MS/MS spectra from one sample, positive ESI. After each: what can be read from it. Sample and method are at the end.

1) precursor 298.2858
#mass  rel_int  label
99.092  7  C5H11N2+
240.233  37  C15H30NO+ (loss of C2H6N2)
245.227  1
271.276  1
280.234  1
281.259  14  C17H33N2O+ (loss of NH3)
298.286  100  precursor
ID: C17H36N3O+; most likely C17H35N3O as [M+H]+. No structure assigned. Estimated probability 0.72. RT = 5.7 min

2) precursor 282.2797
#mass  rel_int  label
95.086  6  C7H11+
97.065  2  C6H9O+
97.101  10  C7H13+
100.076  5  C5H10NO+
107.086  1  C8H11+
109.101  5  C8H13+
111.081  3  C7H11O+
111.117  7  C8H15+
114.091  7  C6H12NO+
121.101  4  C9H13+
123.117  3  C9H15+
125.096  4  C8H13O+
125.133  3  C9H17+
128.107  7  C7H14NO+
135.117  6  C10H15+
137.133  2  C10H17+
139.112  3  C9H15O+
142.123  5  C8H16NO+
149.133  6  C11H17+
151.149  2  C11H19+
153.128  2  C10H17O+
156.139  3  C9H18NO+
163.149  6
165.164  1  C12H21+
167.144  1  C11H19O+
170.154  3  C10H20NO+
177.164  3
181.160  1  C12H21O+
184.170  3  C11H22NO+ (loss of C7H14)
191.180  2
198.186  3  C12H24NO+ (loss of C6H12)
212.201  3  C13H26NO+ (loss of C5H10)
226.217  2  C14H28NO+ (loss of C4H8)
247.243  23  C18H31+ (loss of H2O + NH3)
265.253  21  C18H33O+ (loss of NH3)
282.280  100  precursor
ID: C18H35NO, seen as [M+H]+: FA 18:1 amide. Compound class: fatty acid amide. RT = 5.9 min

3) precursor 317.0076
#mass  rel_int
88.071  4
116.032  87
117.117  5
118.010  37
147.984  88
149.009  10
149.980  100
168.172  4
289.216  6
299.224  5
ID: No annotation. RT = 5.5 min

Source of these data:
Species: Homo sapiens
Instrument: LTQ Orbitrap Velos
Study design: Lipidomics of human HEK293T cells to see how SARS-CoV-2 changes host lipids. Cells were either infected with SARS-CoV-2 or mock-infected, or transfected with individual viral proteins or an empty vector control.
Sample: material: cells; strain: HEK293T-ACE2; treatment: SARS-CoV-2 infection (USA-WA1/2020)
Title: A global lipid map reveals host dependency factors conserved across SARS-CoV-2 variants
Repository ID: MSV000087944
